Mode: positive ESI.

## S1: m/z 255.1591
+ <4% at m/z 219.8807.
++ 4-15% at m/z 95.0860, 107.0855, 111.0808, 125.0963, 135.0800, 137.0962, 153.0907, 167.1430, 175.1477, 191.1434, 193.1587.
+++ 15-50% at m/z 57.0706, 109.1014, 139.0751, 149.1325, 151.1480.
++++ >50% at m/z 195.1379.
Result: Ion formula C14H23O4+; adduct and structure open. Elutes at 4.5 min.
Fragment ions: m/z 57.0706 C4H9+; m/z 95.0860 C7H11+; m/z 107.0855 C8H11+; m/z 109.1014 C8H13+; m/z 111.0808 C7H11O+; m/z 125.0963 C8H13O+; m/z 135.0800 C9H11O+; m/z 137.0962 C9H13O+; m/z 139.0751 C8H11O2+; m/z 149.1325 C11H17+; m/z 151.1480 C11H19+; m/z 153.0907 C9H13O2+; m/z 167.1430 C11H19O+; m/z 175.1477 C13H19+; m/z 191.1434 C13H19O+; m/z 193.1587 C13H21O+; m/z 195.1379 C12H19O2+

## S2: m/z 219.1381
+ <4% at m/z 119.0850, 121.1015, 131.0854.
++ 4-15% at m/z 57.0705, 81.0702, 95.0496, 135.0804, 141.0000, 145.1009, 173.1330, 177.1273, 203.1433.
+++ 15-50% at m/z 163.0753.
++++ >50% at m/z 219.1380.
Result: Ion formula C14H19O2+; adduct and structure open. Elutes at 4.7 min.
Fragment ions: m/z 57.0705 C4H9+; m/z 81.0702 C6H9+; m/z 95.0496 C6H7O+; m/z 119.0850 C9H11+; m/z 121.1015 C9H13+; m/z 131.0854 C10H11+; m/z 135.0804 C9H11O+; m/z 145.1009 C11H13+; m/z 163.0753 C10H11O2+; m/z 173.1330 C13H17+; m/z 177.1273 C12H17O+; m/z 219.1380 precursor

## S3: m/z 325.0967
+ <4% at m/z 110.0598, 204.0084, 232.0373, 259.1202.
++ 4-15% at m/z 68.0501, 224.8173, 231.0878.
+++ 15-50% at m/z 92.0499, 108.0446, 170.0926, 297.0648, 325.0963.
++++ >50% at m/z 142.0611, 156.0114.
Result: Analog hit: sulfacytine | CCn1ccc(NS(=O)(=O)c2ccc(N)cc2)nc1=O | [M+H]+ | delta +30.0106 | +CH2O. So [M+H]+ of C13H16N4O4S. The formula is firmer than the structure. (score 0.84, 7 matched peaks). Elutes at 3.8 min.
Fragment ions: m/z 68.0501 C4H6N+; m/z 92.0499 C6H6N+; m/z 108.0446 C6H6NO+; m/z 110.0598 C6H8NO+; m/z 142.0611 C5H8N3O2+; m/z 156.0114 C6H6NO2S+; m/z 170.0926 C7H12N3O2+; m/z 325.0963 precursor

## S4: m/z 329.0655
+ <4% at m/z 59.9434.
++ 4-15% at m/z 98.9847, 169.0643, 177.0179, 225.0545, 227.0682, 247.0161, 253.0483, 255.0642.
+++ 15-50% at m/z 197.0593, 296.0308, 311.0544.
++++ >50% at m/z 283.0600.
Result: Likely formula C17H12O7 ([M+H]+, ion C17H13O7+). Elutes at 4.2 min.
Fragment ions: m/z 169.0643 C12H9O+; m/z 177.0179 C9H5O4+; m/z 197.0593 C13H9O2+; m/z 225.0545 C14H9O3+; m/z 283.0600 C16H11O5+; m/z 311.0544 C17H11O6+

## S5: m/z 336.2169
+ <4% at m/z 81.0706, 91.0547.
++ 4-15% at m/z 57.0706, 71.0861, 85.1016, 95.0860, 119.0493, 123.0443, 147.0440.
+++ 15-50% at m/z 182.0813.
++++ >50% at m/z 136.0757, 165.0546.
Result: Putatively C10:0 N-Acyl Tyrosine (C19H29NO4, [M+H]+): CCCCCCCCCC(=O)NC(Cc1ccc(O)cc1)C(=O)O. Elutes at 5.1 min.
Fragment ions: m/z 57.0706 C4H9+ from *CCCC; m/z 71.0861 C5H11+ from *CCCCC; m/z 81.0706 C6H9+; m/z 85.1016 C6H13+ from *CCCCCC; m/z 91.0547 C7H7+ benzyl/tropylium; m/z 95.0860 C7H11+; m/z 119.0493 C8H7O+; m/z 123.0443 C7H7O2+; m/z 136.0757 C8H10NO+ tyrosine immonium; m/z 147.0440 C9H7O2+; m/z 165.0546 C9H9O3+ from *C(Cc1ccc(O)cc1)C(=O)O; m/z 182.0813 C9H12NO3+ from *NC(Cc1ccc(O)cc1)C(=O)O

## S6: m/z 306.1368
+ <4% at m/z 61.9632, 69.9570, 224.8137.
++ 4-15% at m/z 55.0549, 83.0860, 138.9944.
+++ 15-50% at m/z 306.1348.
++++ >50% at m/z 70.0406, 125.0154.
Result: Likely formula C16H20ClN3O ([M+H]+, ion C16H21ClN3O+). Class: Benzene and substituted derivatives. Elutes at 4.6 min.
Fragment ions: m/z 55.0549 C4H7+; m/z 83.0860 C6H11+; m/z 125.0154 C7H6Cl+; m/z 138.9944 C7H4ClO+; m/z 306.1348 precursor
Candidates for C16H20ClN3O [M+H]+, with the chance of each: CC(C)(C1CC1)C(O)(Cn1cncn1)c1ccc(Cl)cc1, p=0.20; other, p=0.80

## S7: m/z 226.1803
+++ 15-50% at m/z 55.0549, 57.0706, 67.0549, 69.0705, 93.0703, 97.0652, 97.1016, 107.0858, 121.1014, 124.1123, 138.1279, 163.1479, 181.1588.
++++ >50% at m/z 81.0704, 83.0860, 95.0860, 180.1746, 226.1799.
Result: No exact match. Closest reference: FA 13:1;O2 ([M+H-H2O]+ 227.1642), shifted by -0.9840 (+HN -O). Ion formula C13H24NO2+. Probably O replaced by NH (such as acid to amide); the site is not known. The link is tentative. Elutes at 4.0 min.
Fragment ions: m/z 55.0549 C4H7+; m/z 57.0706 C4H9+; m/z 67.0549 C5H7+; m/z 69.0705 C5H9+; m/z 81.0704 C6H9+; m/z 83.0860 C6H11+; m/z 93.0703 C7H9+; m/z 95.0860 C7H11+; m/z 97.0652 C6H9O+; m/z 97.1016 C7H13+; m/z 107.0858 C8H11+; m/z 121.1014 C9H13+; m/z 124.1123 C8H14N+; m/z 138.1279 C9H16N+; m/z 163.1479 C12H19+; m/z 180.1746 C12H22N+; m/z 181.1588 C12H21O+; m/z 226.1799 precursor

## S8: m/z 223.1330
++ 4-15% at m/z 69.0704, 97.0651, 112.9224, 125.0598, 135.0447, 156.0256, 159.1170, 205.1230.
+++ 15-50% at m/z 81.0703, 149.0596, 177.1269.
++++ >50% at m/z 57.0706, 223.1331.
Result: Likely formula C13H18O3 ([M+H]+, ion C13H19O3+). Elutes at 4.3 min.
Fragment ions: m/z 57.0706 C4H9+; m/z 69.0704 C5H9+; m/z 81.0703 C6H9+; m/z 97.0651 C6H9O+; m/z 125.0598 C7H9O2+; m/z 135.0447 C8H7O2+; m/z 149.0596 C9H9O2+; m/z 159.1170 C12H15+; m/z 177.1269 C12H17O+; m/z 205.1230 C13H17O2+; m/z 223.1331 precursor

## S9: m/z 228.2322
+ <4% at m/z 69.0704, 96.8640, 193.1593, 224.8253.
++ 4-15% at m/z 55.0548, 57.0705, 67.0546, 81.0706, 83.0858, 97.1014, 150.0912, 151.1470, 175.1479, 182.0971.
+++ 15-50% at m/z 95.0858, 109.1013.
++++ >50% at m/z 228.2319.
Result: Ion formula C14H30NO+; adduct and structure open. Elutes at 4.4 min.
Fragment ions: m/z 55.0548 C4H7+; m/z 57.0705 C4H9+; m/z 67.0546 C5H7+; m/z 69.0704 C5H9+; m/z 81.0706 C6H9+; m/z 83.0858 C6H11+; m/z 95.0858 C7H11+; m/z 97.1014 C7H13+; m/z 109.1013 C8H13+; m/z 228.2319 precursor

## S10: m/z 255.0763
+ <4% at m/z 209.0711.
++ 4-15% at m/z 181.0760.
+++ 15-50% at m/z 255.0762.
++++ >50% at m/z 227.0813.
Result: Likely formula C14H10N2O3 ([M+H]+, ion C14H11N2O3+). Elutes at 4.0 min.
Fragment ions: m/z 181.0760 C12H9N2+; m/z 227.0813 C13H11N2O2+; m/z 255.0762 precursor
Candidates for C14H10N2O3 [M+H]+, with the chance of each: 9H-Pyrido(3,4-b)indole-3-carboxylic acid, 1-acetyl-, CC(=O)c1nc(C(=O)O)cc2c1[nH]c1ccccc12, p=0.15; O=C(O)c1cc2c([nH]c3ccccc32)c(C=CO)n1 (in silico), p=0.05; 5-methyl-4-oxo-1H-1,10-phenanthroline-2-carboxylic acid, Cc1cc2cccnc2c2[nH]c(C(=O)O)cc(=O)c12, p=0.03; other, p=0.77

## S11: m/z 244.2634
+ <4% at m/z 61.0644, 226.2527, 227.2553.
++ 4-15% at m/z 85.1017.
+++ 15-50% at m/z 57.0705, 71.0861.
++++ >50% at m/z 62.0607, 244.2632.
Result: Likely formula C15H33NO ([M+H]+, ion C15H34NO+). Elutes at 5.0 min.
Fragment ions: m/z 57.0705 C4H9+; m/z 62.0607 C2H8NO+; m/z 71.0861 C5H11+; m/z 85.1017 C6H13+; m/z 244.2632 precursor
Candidates for C15H33NO [M+H]+, with the chance of each: 2-(tridecan-2-ylamino)ethanol, CCCCCCCCCCCC(C)NCCO, p=0.16; other, p=0.84

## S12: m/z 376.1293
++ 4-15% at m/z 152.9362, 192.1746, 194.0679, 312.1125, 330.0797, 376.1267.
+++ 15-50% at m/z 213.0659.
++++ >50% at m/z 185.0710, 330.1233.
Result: Likely formula C21H17N3O4 ([M+H]+, ion C21H18N3O4+). Elutes at 4.6 min.
Fragment ions: m/z 185.0710 C11H9N2O+; m/z 213.0659 C12H9N2O2+; m/z 312.1125 C20H14N3O+; m/z 330.1233 C20H16N3O2+; m/z 376.1267 precursor
Candidates for C21H17N3O4 [M+H]+, with the chance of each: O=C(NC(Cc1ccc(O)cc1)C(=O)O)c1nccc2c1[nH]c1ccccc12 (in silico), p=0.16; O=C(NC(Cc1ccc(O)cc1)C(=O)O)c1cc2c(cn1)[nH]c1ccccc12, p=0.11; other, p=0.73

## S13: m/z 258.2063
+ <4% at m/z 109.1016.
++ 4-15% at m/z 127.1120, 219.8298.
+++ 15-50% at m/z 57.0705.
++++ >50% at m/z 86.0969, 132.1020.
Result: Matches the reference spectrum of Leu-C8:0. Formula C14H27NO3, ion [M+H]+, structure CCCCCCCC(=O)NC(CC(C)C)C(=O)O. Isomers are not excluded. Elutes at 5.0 min.
Fragment ions: m/z 57.0705 C4H9+; m/z 86.0969 C5H12N+; m/z 109.1016 C8H13+; m/z 127.1120 C8H15O+; m/z 132.1020 C6H14NO2+

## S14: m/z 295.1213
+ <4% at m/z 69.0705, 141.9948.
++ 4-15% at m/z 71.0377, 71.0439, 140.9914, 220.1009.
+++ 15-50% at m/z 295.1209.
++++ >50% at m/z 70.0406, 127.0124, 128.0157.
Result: No annotation. Elutes at 4.1 min.

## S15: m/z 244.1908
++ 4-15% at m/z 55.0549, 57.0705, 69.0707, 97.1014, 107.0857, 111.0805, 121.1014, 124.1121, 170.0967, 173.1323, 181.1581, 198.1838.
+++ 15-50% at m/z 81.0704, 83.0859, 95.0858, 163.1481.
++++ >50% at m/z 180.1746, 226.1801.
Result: Likely formula C13H25NO3 ([M+H]+, ion C13H26NO3+). Class: Fatty Acyls. Elutes at 4.0 min.
Fragment ions: m/z 55.0549 C4H7+; m/z 57.0705 C4H9+; m/z 69.0707 C5H9+; m/z 81.0704 C6H9+; m/z 83.0859 C6H11+; m/z 95.0858 C7H11+; m/z 97.1014 C7H13+; m/z 107.0857 C8H11+; m/z 111.0805 C7H11O+; m/z 121.1014 C9H13+; m/z 124.1121 C8H14N+; m/z 163.1481 C12H19+; m/z 173.1323 C13H17+; m/z 180.1746 C12H22N+; m/z 181.1581 C12H21O+; m/z 226.1801 C13H24NO2+
Candidates for C13H25NO3 [M+H]+, with the chance of each: 13-amino-13-oxotridecanoic acid, NC(=O)CCCCCCCCCCCC(=O)O (in silico), p=0.21; other, p=0.79

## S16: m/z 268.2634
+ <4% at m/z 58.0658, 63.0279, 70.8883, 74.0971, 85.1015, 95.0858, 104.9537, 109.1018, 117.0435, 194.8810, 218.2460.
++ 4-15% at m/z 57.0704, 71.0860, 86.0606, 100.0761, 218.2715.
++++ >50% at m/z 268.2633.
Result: Ion formula C17H34NO+; adduct and structure open. Elutes at 5.2 min.
Fragment ions: m/z 57.0704 C4H9+; m/z 58.0658 C3H8N+; m/z 71.0860 C5H11+; m/z 74.0971 C4H12N+; m/z 85.1015 C6H13+; m/z 86.0606 C4H8NO+; m/z 95.0858 C7H11+; m/z 100.0761 C5H10NO+; m/z 109.1018 C8H13+; m/z 268.2633 precursor

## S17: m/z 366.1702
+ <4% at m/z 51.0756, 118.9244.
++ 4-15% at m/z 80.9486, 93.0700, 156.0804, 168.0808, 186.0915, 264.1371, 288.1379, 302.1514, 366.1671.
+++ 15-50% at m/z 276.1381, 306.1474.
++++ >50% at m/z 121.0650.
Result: Ion formula C22H24NO4+; adduct and structure open. Elutes at 4.1 min.
Fragment ions: m/z 93.0700 C7H9+; m/z 121.0650 C8H9O+; m/z 156.0804 C11H10N+; m/z 168.0808 C12H10N+; m/z 186.0915 C12H12NO+; m/z 276.1381 C19H18NO+; m/z 288.1379 C20H18NO+; m/z 366.1671 precursor

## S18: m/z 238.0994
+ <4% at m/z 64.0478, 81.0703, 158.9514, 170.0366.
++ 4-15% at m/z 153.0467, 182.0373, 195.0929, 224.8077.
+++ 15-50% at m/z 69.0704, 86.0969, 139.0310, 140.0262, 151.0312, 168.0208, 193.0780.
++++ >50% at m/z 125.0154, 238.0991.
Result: Ion formula C13H17ClNO+; adduct and structure open. Elutes at 4.8 min.
Fragment ions: m/z 69.0704 C5H9+; m/z 86.0969 C5H12N+; m/z 125.0154 C7H6Cl+; m/z 139.0310 C8H8Cl+; m/z 140.0262 C7H7ClN+; m/z 151.0312 C9H8Cl+; m/z 153.0467 C9H10Cl+; m/z 168.0208 C8H7ClNO+; m/z 182.0373 C9H9ClNO+; m/z 193.0780 C12H14Cl+; m/z 195.0929 C12H16Cl+; m/z 238.0991 precursor

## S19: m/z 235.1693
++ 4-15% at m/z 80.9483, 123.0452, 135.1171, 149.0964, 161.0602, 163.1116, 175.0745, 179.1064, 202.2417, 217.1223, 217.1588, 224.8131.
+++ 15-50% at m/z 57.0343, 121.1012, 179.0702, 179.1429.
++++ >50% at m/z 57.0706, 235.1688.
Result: Likely formula C15H22O2 ([M+H]+, ion C15H23O2+). Elutes at 5.1 min.
Fragment ions: m/z 57.0343 C3H5O+; m/z 57.0706 C4H9+; m/z 121.1012 C9H13+; m/z 135.1171 C10H15+; m/z 149.0964 C10H13O+; m/z 163.1116 C11H15O+; m/z 179.1064 C11H15O2+; m/z 179.1429 C12H19O+; m/z 217.1588 C15H21O+; m/z 235.1688 precursor

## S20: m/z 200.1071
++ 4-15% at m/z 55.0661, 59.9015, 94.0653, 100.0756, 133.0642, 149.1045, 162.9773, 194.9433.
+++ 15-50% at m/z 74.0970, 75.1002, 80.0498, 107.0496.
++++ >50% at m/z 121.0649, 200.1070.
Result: Ion formula C13H14NO+; adduct and structure open. Elutes at 4.4 min.
Fragment ions: m/z 80.0498 C5H6N+; m/z 94.0653 C6H8N+; m/z 100.0756 C5H10NO+; m/z 107.0496 C7H7O+; m/z 121.0649 C8H9O+; m/z 133.0642 C9H9O+; m/z 200.1070 precursor

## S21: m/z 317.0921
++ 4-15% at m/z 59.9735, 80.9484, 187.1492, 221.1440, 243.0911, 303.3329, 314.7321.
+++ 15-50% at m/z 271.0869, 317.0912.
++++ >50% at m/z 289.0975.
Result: Likely formula C19H12N2O3 ([M+H]+, ion C19H13N2O3+). Elutes at 5.2 min.
Fragment ions: m/z 243.0911 C17H11N2+; m/z 271.0869 C18H11N2O+; m/z 289.0975 C18H13N2O2+; m/z 317.0912 precursor
Candidates for C19H12N2O3 [M+H]+, with the chance of each: 1-benzoyl-9H-pyrido[3,4-b]indole-3-carboxylic acid, O=C(O)c1cc2c([nH]c3ccccc32)c(C(=O)c2ccccc2)n1, p=0.44; O=Cc1c2[nH]c3ccc(O)cc3c2cc2[nH]c3ccc(O)cc3c12, p=0.07; O=Cc1c2[nH]c3ccc(O)cc3c2cc2[nH]c3c(O)cccc3c12, p=0.07; O=Cc1c2[nH]c3c(O)cccc3c2cc2[nH]c3ccc(O)cc3c12, p=0.05; other, p=0.37

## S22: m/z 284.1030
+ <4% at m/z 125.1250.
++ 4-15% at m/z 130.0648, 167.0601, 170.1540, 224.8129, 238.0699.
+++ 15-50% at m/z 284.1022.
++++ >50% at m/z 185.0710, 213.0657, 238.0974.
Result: Likely formula C15H13N3O3 ([M+H]+, ion C15H14N3O3+). Elutes at 4.3 min.
Fragment ions: m/z 130.0648 C9H8N+; m/z 167.0601 C11H7N2+; m/z 185.0710 C11H9N2O+; m/z 213.0657 C12H9N2O2+; m/z 238.0974 C14H12N3O+; m/z 284.1022 precursor
Candidates for C15H13N3O3 [M+H]+, with the chance of each: 2-(9H-pyrido[3,4-b]indole-3-carbonylamino)propanoic acid, CC(NC(=O)c1cc2c(cn1)[nH]c1ccccc12)C(=O)O, p=0.29; CC(NC(=O)c1nccc2c1[nH]c1ccccc12)C(=O)O (in silico), p=0.15; other, p=0.56

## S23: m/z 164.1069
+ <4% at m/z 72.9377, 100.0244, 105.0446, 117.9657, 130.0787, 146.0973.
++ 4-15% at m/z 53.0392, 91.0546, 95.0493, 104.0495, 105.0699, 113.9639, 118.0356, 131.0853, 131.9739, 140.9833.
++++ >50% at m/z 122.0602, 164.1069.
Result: Likely formula C10H13NO ([M+H]+, ion C10H14NO+). Elutes at 4.9 min.
Fragment ions: m/z 53.0392 C4H5+; m/z 91.0546 C7H7+; m/z 95.0493 C6H7O+; m/z 104.0495 C7H6N+; m/z 105.0699 C8H9+; m/z 122.0602 C7H8NO+; m/z 146.0973 C10H12N+; m/z 164.1069 precursor

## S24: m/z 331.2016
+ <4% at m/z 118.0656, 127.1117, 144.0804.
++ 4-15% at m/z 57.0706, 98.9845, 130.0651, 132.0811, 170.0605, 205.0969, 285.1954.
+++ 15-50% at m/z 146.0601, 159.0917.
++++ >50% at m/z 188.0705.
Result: [M+H]+, C19H26N2O3, CCCCCCCC(=O)NC(Cc1c[nH]c2ccccc12)C(=O)O, Trp-C8:0 [level 2]. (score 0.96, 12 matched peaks). Elutes at 5.0 min.
Fragment ions: m/z 57.0706 C4H9+ from *CCCC; m/z 118.0656 C8H8N+ from *c1c[nH]c2ccccc12; m/z 127.1117 C8H15O+ from *C(=O)CCCCCCC; m/z 130.0651 C9H8N+ indolylmethyl (quinolinium); m/z 132.0811 C9H10N+ from *Cc1c[nH]c2ccccc12; m/z 144.0804 C10H10N+; m/z 146.0601 C9H8NO+; m/z 159.0917 C10H11N2+ tryptophan immonium; m/z 170.0605 C11H8NO+; m/z 188.0705 C11H10NO2+ from *C(Cc1c[nH]c2ccccc12)C(=O)O; m/z 205.0969 C11H13N2O2+ from *NC(Cc1c[nH]c2ccccc12)C(=O)O

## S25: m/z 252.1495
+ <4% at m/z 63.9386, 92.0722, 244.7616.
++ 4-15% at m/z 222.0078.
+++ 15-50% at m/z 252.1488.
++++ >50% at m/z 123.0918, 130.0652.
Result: Likely formula C16H17N3 ([M+H]+, ion C16H18N3+). Elutes at 4.4 min.
Fragment ions: m/z 123.0918 C7H11N2+; m/z 130.0652 C9H8N+; m/z 252.1488 precursor
Candidates for C16H17N3 [M+H]+, with the chance of each: 2-N-(1H-indol-3-ylmethyl)-4-methylbenzene-1,2-diamine, Cc1ccc(N)c(NCc2c[nH]c3ccccc23)c1, p=0.06; 1-N-(1H-indol-3-ylmethyl)-4-methylbenzene-1,2-diamine, Cc1ccc(NCc2c[nH]c3ccccc23)c(N)c1, p=0.05; 2-N-(1H-indol-3-ylmethyl)-2-N-methylbenzene-1,2-diamine, CN(Cc1c[nH]c2ccccc12)c1ccccc1N, p=0.04; N-(1H-indol-3-ylmethyl)-N-methyl-1-pyridin-3-ylmethanamine, CN(Cc1cccnc1)Cc1c[nH]c2ccccc12, p=0.04; other, p=0.81

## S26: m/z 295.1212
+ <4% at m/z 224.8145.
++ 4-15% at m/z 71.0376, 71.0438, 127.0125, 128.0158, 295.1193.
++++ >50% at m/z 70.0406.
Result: No annotation. Elutes at 5.0 min.

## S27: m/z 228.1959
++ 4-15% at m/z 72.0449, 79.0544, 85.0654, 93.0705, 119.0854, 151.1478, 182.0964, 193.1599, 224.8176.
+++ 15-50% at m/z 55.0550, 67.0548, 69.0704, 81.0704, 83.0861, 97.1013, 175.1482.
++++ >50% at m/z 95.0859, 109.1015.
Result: Ion formula C13H26NO2+; adduct and structure open. Elutes at 4.5 min.
Fragment ions: m/z 55.0550 C4H7+; m/z 67.0548 C5H7+; m/z 69.0704 C5H9+; m/z 72.0449 C3H6NO+; m/z 79.0544 C6H7+; m/z 81.0704 C6H9+; m/z 83.0861 C6H11+; m/z 85.0654 C5H9O+; m/z 93.0705 C7H9+; m/z 95.0859 C7H11+; m/z 97.1013 C7H13+; m/z 109.1015 C8H13+; m/z 119.0854 C9H11+; m/z 151.1478 C11H19+; m/z 175.1482 C13H19+; m/z 193.1599 C13H21O+

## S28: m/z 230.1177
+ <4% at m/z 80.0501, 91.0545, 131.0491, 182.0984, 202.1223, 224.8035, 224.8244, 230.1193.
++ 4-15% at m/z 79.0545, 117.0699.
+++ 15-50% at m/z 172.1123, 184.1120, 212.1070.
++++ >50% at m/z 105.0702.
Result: Likely formula C14H15NO2 ([M+H]+, ion C14H16NO2+). Elutes at 4.0 min.
Fragment ions: m/z 79.0545 C6H7+; m/z 105.0702 C8H9+; m/z 117.0699 C9H9+; m/z 172.1123 C12H14N+; m/z 184.1120 C13H14N+; m/z 212.1070 C14H14NO+; m/z 230.1193 precursor
Candidates for C14H15NO2 [M+H]+, with the chance of each: Ganodine, O=Cc1ccc(CO)n1CCc1ccccc1, p=0.30; O=C(CO)c1cccn1CCc1ccccc1 (in silico), p=0.06; other, p=0.64

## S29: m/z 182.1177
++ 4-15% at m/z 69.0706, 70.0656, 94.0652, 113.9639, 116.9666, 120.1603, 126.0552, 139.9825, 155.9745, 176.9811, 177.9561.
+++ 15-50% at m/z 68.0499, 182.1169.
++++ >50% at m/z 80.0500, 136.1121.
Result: Likely formula C10H15NO2 ([M+H]+, ion C10H16NO2+). Elutes at 4.4 min.
Fragment ions: m/z 68.0499 C4H6N+; m/z 69.0706 C5H9+; m/z 70.0656 C4H8N+; m/z 80.0500 C5H6N+; m/z 94.0652 C6H8N+; m/z 126.0552 C6H8NO2+; m/z 136.1121 C9H14N+; m/z 182.1169 precursor
Candidates for C10H15NO2 [M+H]+, with the chance of each: 4-methyl-2-(1h-pyrrol-1-yl)pentanoic acid, CC(C)CC(C(=O)O)n1cccc1, p=0.24; 3-methyl-2-pyrrol-1-ylpentanoic acid, CCC(C)C(C(=O)O)n1cccc1, p=0.06; other, p=0.70

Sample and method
Source: Bacillus subtilis
Mass spectrometer: Q Exactive HF
Preparation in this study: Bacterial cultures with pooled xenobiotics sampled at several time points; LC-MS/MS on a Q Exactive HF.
Time: time point 7
Method: Q Exactive HF
Title: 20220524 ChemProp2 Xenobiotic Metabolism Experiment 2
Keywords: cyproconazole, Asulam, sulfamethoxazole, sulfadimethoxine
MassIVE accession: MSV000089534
